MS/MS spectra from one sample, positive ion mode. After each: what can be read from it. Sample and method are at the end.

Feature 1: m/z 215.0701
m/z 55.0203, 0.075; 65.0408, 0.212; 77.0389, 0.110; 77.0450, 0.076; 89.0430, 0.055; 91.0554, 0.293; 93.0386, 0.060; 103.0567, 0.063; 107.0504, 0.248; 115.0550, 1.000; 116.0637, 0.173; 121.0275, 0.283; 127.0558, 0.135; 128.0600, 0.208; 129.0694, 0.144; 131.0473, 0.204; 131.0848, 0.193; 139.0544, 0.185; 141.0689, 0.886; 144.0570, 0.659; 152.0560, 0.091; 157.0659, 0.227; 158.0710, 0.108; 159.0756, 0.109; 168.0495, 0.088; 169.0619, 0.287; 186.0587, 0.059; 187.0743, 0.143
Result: Ion C13H11O3+, likely [M+H]+ of C13H10O3; structure open. RT 17.6 min.

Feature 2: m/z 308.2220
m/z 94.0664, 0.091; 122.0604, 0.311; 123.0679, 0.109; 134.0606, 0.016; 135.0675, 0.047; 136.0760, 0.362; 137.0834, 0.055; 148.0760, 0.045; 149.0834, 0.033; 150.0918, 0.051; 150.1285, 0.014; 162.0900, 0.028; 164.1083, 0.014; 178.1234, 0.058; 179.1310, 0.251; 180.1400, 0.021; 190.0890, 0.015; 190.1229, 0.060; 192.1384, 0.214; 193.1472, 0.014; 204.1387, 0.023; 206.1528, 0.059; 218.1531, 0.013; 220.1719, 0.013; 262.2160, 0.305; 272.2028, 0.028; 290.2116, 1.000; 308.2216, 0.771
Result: Ion C18H30NO3+, likely [M+H]+ of C18H29NO3; structure open. Likely class: Pyridines and derivatives. RT 17.5 min.

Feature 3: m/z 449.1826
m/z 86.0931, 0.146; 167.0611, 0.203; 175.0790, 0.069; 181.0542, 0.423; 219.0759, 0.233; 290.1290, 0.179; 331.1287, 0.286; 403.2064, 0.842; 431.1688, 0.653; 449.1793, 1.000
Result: Precursor ion composition C25H26FN4OS+; no structure assigned. RT 17.1 min.

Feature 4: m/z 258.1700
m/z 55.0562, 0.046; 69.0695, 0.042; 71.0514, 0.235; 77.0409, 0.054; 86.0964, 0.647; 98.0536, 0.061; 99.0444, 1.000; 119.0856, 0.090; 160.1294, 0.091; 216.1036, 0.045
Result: Ion C13H24NO4+, likely [M+H]+ of C13H23NO4; structure open. Likely class: Carboxylic acids and derivatives. RT 17.3 min.
Structure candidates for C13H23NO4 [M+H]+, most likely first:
CCOC(=O)C(NC(=O)CCC(C)=O)C(C)CC (in silico) 0.14
none of these 0.86

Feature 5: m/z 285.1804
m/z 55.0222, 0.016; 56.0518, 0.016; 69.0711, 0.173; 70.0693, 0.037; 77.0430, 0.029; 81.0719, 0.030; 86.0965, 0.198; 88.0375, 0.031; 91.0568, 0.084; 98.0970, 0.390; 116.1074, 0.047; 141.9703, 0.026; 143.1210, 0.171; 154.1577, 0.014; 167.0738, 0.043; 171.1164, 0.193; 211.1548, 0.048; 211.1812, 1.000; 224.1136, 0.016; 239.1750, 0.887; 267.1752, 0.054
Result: Ion C14H25N2O4+, likely [M+H]+ of C14H24N2O4; structure open. RT 17.6 min.

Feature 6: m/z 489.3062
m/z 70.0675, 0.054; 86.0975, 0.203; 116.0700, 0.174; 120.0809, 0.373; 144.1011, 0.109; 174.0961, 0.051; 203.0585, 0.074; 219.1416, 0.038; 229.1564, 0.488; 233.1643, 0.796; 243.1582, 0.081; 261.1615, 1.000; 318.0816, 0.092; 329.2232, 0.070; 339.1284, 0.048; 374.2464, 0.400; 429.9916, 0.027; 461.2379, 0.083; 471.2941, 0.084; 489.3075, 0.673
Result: Ion C26H41N4O5+, likely [M+H]+ of C26H40N4O5; structure open. RT 17.6 min.

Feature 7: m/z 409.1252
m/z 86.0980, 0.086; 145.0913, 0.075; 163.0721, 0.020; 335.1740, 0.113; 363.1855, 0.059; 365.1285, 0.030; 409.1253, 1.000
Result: Unknown. RT 16.8 min.

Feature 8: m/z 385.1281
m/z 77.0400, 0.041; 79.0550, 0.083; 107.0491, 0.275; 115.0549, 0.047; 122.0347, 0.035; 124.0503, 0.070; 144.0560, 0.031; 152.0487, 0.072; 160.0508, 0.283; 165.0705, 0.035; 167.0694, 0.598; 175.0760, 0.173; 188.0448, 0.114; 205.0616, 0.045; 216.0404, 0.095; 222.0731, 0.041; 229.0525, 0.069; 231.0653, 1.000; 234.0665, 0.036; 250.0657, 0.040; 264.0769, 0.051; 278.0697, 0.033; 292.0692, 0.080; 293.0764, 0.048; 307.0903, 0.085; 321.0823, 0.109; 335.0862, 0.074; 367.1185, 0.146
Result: The ion is C21H21O7+. RT 17.3 min.

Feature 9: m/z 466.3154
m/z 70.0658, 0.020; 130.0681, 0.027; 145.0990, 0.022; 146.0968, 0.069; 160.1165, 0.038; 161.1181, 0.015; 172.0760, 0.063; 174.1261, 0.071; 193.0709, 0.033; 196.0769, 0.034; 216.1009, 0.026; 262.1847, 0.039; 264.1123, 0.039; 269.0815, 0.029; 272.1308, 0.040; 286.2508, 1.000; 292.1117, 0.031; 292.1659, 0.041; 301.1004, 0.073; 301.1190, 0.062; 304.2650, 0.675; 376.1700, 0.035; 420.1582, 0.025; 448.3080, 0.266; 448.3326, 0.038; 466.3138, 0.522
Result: The ion is C26H44NO6+. RT 17.3 min.

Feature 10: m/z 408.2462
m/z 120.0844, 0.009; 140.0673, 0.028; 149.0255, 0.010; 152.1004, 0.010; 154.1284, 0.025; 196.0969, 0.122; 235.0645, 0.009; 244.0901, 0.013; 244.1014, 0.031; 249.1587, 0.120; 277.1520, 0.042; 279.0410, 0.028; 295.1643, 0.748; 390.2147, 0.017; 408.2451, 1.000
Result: Ion C19H35N3NaO5+, likely [M+Na]+ of C19H35N3O5; structure open. RT 16.9 min.

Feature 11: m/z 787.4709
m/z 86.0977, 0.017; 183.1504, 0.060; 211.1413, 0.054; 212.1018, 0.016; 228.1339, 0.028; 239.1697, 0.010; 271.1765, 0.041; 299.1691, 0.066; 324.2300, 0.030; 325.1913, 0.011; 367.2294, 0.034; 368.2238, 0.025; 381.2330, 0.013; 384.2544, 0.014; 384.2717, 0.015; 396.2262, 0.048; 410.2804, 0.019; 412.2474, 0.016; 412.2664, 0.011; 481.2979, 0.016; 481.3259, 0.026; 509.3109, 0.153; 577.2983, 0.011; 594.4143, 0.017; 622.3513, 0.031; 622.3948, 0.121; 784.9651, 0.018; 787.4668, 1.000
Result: Ion C39H63N8O9+, likely [M+H]+ of C39H62N8O9; structure open. RT 16.9 min.

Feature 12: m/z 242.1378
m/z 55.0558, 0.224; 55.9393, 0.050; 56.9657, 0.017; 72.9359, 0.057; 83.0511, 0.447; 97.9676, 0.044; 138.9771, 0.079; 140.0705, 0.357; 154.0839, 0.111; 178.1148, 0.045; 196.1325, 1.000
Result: Ion C12H20NO4+, likely [M+H]+ of C12H19NO4; structure open. RT 16.8 min.

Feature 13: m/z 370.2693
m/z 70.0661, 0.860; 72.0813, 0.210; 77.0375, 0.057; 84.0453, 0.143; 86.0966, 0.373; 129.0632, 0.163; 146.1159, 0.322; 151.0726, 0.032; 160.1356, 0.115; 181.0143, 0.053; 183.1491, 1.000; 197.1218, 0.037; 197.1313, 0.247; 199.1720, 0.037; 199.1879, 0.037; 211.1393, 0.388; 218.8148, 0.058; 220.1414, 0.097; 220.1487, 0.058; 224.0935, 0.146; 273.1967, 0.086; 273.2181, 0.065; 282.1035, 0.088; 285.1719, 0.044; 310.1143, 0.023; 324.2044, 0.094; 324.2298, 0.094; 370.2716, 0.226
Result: Ion C19H36N3O4+, likely [M+H]+ of C19H35N3O4; structure open. RT 16.9 min.

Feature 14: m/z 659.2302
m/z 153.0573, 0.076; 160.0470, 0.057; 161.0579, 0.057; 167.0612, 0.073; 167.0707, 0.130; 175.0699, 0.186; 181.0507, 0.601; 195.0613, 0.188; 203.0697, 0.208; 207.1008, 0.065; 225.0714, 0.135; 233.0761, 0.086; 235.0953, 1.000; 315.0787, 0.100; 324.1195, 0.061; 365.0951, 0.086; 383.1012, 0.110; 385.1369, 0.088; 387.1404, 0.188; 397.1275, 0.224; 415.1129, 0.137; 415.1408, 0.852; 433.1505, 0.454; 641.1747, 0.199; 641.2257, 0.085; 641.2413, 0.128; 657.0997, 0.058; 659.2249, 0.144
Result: Ion C33H39O14+, likely [M+H]+ of C33H38O14; structure open. Likely class: Furanoid lignans. RT 16.9 min.

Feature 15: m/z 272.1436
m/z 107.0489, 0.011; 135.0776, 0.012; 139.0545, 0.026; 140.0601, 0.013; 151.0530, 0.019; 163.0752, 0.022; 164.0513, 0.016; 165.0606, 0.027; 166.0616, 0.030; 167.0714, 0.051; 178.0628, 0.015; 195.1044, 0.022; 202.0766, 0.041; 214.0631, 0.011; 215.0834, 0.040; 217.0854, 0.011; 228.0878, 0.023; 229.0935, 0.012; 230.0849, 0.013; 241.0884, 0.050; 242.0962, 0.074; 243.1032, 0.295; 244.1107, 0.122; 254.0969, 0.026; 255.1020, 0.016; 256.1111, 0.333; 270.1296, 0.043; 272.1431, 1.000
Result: Ion C20H18N+, likely [M+H]+ of C20H17N; structure open. RT 17.5 min.

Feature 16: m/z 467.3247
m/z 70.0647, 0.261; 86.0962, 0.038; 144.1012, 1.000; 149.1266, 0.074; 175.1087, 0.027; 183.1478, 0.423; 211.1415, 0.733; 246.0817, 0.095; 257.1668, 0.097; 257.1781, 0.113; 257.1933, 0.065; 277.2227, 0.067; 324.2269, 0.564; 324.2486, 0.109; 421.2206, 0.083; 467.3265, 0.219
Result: Ion C24H43N4O5+, likely [M+H]+ of C24H42N4O5; structure open. RT 17.1 min.

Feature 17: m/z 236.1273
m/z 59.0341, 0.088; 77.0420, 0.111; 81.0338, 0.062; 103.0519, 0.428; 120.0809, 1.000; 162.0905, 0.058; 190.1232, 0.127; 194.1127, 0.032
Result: Ion C13H18NO3+, likely [M+H]+ of C13H17NO3; structure open. RT 16.9 min.
Structure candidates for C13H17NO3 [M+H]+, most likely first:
2-(2-methylpropanoylamino)-3-phenylpropanoic acid, CC(C)C(=O)NC(Cc1ccccc1)C(=O)O 0.47
Phe-C4:0, CCCC(=O)NC(Cc1ccccc1)C(=O)O 0.03
none of these 0.50

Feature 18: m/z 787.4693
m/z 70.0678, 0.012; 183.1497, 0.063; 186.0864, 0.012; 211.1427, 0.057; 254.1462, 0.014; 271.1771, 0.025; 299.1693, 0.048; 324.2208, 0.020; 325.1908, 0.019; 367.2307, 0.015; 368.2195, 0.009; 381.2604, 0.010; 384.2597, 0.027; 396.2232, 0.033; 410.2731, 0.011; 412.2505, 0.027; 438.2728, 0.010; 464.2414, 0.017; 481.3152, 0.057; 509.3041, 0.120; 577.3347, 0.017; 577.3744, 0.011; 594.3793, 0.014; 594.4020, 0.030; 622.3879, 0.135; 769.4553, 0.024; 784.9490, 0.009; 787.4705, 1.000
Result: Ion C39H63N8O9+, likely [M+H]+ of C39H62N8O9; structure open. RT 17.4 min.

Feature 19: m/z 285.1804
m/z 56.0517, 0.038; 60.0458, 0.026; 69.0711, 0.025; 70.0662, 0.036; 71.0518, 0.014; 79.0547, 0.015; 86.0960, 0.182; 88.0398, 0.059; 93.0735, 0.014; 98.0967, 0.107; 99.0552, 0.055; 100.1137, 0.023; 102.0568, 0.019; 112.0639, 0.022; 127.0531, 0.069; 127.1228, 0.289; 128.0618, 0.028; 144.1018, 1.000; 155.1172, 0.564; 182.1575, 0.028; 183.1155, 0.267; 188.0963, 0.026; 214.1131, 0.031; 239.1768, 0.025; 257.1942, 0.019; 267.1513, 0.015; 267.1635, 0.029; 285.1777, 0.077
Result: Ion C14H25N2O4+, likely [M+H]+ of C14H24N2O4; structure open. RT 16.9 min.

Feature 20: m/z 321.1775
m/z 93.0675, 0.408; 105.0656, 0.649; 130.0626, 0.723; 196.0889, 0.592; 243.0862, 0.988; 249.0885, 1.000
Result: Unassigned. RT 17.0 min.

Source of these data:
Source given for the study: vinegar
MS platform: Agilent 5977B,  TripleTOF5600
This injection: material: commercial vinegar
Title: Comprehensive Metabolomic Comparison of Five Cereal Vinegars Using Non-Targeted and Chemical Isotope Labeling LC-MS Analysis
Keywords: GC-MS, LC-MS
Accession: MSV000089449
